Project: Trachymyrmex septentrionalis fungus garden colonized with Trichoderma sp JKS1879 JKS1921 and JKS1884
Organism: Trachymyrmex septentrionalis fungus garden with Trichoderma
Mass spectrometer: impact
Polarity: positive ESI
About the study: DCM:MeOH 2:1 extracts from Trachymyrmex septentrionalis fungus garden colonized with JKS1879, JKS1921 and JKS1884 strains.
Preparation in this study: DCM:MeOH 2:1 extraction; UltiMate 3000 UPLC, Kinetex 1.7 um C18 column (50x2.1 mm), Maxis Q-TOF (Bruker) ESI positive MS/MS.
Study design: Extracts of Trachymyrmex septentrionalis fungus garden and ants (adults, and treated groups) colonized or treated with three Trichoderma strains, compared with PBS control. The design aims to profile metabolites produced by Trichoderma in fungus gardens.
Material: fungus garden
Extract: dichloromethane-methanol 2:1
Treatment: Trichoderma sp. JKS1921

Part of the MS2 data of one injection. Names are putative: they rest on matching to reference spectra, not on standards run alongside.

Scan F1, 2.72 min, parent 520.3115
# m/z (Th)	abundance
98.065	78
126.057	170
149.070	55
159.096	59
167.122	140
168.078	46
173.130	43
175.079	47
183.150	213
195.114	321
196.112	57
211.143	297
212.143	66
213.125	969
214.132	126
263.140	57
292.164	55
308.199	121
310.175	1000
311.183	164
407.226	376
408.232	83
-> Fragments: 310.175 C10H24N5O6+, 213.125 C10H17N2O3+, 195.114 C10H15N2O2+. Ion C26H42N5O6+, likely [M+H]+ of C26H41N5O6; structure open. Class: Polypeptides.
Chance of each structure for C26H41N5O6 [M+H]+: CCC(C)C(N)C(=O)N1CCCC1C(=O)N1CCCC1C(=O)N1CCCC1C(=O)N1CCCC1C(=O)O (in silico) (12%); CC(C)CC(N)C(=O)N1CCCC1C(=O)N1CCCC1C(=O)N1CCCC1C(=O)N1CCCC1C(=O)O (in silico) (8%); not listed (80%)

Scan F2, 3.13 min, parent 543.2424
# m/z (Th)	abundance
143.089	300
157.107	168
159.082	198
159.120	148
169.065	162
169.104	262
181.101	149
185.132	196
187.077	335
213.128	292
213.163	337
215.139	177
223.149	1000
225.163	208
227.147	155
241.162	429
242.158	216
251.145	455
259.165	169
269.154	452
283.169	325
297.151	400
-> Main product ions: 251.145 C18H19O+, 223.149 C17H19+. Ion formula C26H39O12+; adduct and structure open.

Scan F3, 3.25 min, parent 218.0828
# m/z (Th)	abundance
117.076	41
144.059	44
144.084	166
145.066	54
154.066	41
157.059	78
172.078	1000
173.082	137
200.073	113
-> Ion C12H12NO3+, likely [M+H]+ of C12H11NO3; structure open.

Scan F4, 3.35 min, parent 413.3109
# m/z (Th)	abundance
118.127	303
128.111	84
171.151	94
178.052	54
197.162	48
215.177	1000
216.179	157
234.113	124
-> Assigned ions: 215.177 C11H23N2O2+, 178.052 C9H8NO3+, 171.151 C9H19N2O+. Ion C21H41N4O4+, likely [M+H]+ of C21H40N4O4; structure open.

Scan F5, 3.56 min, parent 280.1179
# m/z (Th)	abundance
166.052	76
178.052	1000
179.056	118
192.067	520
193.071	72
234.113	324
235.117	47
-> Main product ions: 234.113 C13H16NO3+, 192.067 C10H10NO3+, 178.052 C9H8NO3+, 166.052 C8H8NO3+. Ion C14H18NO5+, likely [M+H]+ of C14H17NO5; structure open. Class: Carboxylic acids and derivatives.
Chance of each structure for C14H17NO5 [M+H]+: CC(C)CC(C(=O)O)N1Cc2c(O)cc(O)cc2C1=O (in silico) (22%); not listed (78%)

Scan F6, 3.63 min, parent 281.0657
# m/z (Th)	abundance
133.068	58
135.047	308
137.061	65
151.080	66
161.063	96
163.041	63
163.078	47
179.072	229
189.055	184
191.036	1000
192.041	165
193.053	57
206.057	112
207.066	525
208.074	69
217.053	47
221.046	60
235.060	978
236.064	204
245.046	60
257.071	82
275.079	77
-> Fragments: 235.060 C12H11O5+, 191.036 C10H7O4+. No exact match. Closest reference: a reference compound, Cc1oc(=O)c2c(O)cc(O)c(C=O)c2c1C ([M+H]+ 235.0601), shifted by +46.0055 (+CH2O2). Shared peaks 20, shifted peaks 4. That gives C13H12O7 ([M+H]+). The scaffold is a hypothesis.

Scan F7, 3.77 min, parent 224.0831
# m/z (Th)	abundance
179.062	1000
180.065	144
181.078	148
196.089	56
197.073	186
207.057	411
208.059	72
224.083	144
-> Main product ions: 207.057 C13H7N2O+, 197.073 C12H9N2O+, 181.078 C12H9N2+, 179.062 C12H7N2+. [M+H]+ of C13H9N3O: phenazine-1-carboxamide, NC(=O)c1cccc2nc3ccccc3nc12. Class: Diazanaphthalenes.
Chance of each structure for C13H9N3O [M+H]+: phenazine-1-carboxamide, NC(=O)c1cccc2nc3ccccc3nc12 (94%); not listed (6%)

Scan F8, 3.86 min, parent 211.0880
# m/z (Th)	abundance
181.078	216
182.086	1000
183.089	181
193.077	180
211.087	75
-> Fragment formulas: 193.077 C13H9N2+, 181.078 C12H9N2+. Ion C13H11N2O+, likely [M+H]+ of C13H10N2O; structure open.
Chance of each structure for C13H10N2O [M+H]+: OC=Cc1nccc2c1[nH]c1ccccc12 (in silico) (7%); 2-(9H-pyrido[3,4-b]indol-4-yl)acetaldehyde, O=CCc1cncc2[nH]c3ccccc3c12 (3%); not listed (90%)

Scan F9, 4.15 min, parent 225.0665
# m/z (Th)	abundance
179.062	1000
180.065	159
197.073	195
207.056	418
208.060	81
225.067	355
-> Fragment formulas: 207.056 C13H7N2O+, 197.073 C12H9N2O+, 179.062 C12H7N2+. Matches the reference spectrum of phenazine-1-carboxylic acid. Formula C13H8N2O2, ion [M+H]+, structure O=C(O)c1cccc2nc3ccccc3nc12. Class: Organoheterocyclic compounds / Diazanaphthalenes.

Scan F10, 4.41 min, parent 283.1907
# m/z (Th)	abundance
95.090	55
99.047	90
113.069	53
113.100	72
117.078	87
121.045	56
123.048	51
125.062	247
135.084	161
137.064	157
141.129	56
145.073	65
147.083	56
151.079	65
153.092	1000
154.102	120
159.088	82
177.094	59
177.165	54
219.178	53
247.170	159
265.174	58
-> Main product ions: 247.170 C16H23O2+, 153.092 C9H13O2+. Ion formula C16H27O4+; adduct and structure open.

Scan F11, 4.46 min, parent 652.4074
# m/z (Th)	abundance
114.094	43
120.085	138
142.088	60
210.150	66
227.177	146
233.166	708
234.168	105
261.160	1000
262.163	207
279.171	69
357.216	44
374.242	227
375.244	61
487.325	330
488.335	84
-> Peaks explained: 487.325 C33H43O3+, 374.242 C16H32N5O5+, 233.166 C14H21N2O+, 227.177 C12H23N2O2+. Ion C36H54N5O6+, likely [M+H]+ of C36H53N5O6; structure open. Class: Carboxylic acids and derivatives.

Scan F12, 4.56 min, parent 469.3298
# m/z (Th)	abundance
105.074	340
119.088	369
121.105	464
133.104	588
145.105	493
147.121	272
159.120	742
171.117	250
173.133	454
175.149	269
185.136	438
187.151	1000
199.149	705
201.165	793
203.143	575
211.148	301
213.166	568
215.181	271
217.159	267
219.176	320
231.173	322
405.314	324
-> Main product ions: 201.165 C15H21+, 187.151 C14H19+. Ion formula C30H45O4+; adduct and structure open. Class: Prenol lipids.

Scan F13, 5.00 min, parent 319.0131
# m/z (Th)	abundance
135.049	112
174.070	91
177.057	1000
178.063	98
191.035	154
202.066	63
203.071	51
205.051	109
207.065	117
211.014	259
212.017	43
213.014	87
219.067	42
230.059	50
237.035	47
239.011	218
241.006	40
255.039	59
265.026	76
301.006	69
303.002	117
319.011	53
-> Peaks explained: 265.026 C13H10ClO4+, 239.011 C11H8ClO4+, 207.065 C11H11O4+, 205.051 C11H9O4+, 191.035 C10H7O4+, 177.057 C10H9O3+. Ion C13H13Cl2O5+, likely [M+H]+ of C13H12Cl2O5; structure open. Class: Isocoumarins and derivatives.
Chance of each structure for C13H12Cl2O5 [M+H]+: Dichlorodiaportin, COc1cc(O)c2c(=O)oc(CC(O)C(Cl)Cl)cc2c1 (29%); not listed (71%)

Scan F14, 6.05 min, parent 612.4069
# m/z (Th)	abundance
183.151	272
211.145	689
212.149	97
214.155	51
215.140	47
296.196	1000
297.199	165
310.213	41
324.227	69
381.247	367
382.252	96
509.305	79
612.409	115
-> Main product ions: 381.247 C14H33N6O6+, 211.145 C11H19N2O2+, 183.151 C10H19N2O+. Ion formula C29H54N7O7+; adduct and structure open.

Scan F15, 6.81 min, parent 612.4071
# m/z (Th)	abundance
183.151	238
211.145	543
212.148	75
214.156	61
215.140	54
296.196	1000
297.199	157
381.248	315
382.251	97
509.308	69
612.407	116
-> Peaks explained: 381.248 C14H33N6O6+, 211.145 C11H19N2O2+. Ion formula C29H54N7O7+; adduct and structure open.

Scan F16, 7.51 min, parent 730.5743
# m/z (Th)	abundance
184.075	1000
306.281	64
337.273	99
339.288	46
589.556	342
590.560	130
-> Assigned ions: 589.556 C39H73O3+, 306.281 C20H36NO+. Ion formula C41H81NO7P+; adduct and structure open. Class: Glycerophospholipids.

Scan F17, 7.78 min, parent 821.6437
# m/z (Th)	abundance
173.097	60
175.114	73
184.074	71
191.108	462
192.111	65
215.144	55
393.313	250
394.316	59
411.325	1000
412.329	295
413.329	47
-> Fragments: 411.325 C28H43O2+, 191.108 C12H15O2+. Ion formula C56H85O4+; adduct and structure open. Class: Steroids and steroid derivatives.

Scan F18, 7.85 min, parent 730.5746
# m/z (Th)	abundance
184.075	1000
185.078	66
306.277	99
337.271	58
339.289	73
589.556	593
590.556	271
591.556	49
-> Assigned ions: 589.556 C39H73O3+, 339.289 C21H39O3+, 184.075 C5H15NO4P+. Ion formula C41H81NO7P+; adduct and structure open. Class: Glycerophospholipids.

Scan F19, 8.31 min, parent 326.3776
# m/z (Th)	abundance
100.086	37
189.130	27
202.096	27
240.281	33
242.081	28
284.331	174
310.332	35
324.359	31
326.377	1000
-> Ion formula C22H48N+; adduct and structure open. Class: Organonitrogen compounds.

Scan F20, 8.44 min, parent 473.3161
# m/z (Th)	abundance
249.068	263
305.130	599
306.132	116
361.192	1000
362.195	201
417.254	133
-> Fragment formulas: 361.192 C21H30O3P+, 305.130 C17H22O3P+, 249.068 C13H14O3P+. Ion C29H46O3P+, likely [M+H]+ of C29H45O3P; structure open. Class: Benzene and substituted derivatives.
Chance of each structure for C29H45O3P [M+H]+: CC(C)(C)c1ccc(OP(C)(=O)Oc2ccc(C(C)(C)C)cc2C(C)(C)C)c(C(C)(C)C)c1 (25%); bis(2,4-ditert-butylphenyl) methyl phosphite, COP(Oc1ccc(C(C)(C)C)cc1C(C)(C)C)Oc1ccc(C(C)(C)C)cc1C(C)(C)C (14%); Cc1cc(C(C)(C)C)c(OP(O)Oc2ccc(C(C)(C)C)cc2C(C)(C)C)c(C(C)(C)C)c1 (11%); not listed (50%)

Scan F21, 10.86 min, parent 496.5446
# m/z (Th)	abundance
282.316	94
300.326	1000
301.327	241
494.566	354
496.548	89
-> Ion formula C33H70NO+; adduct and structure open.
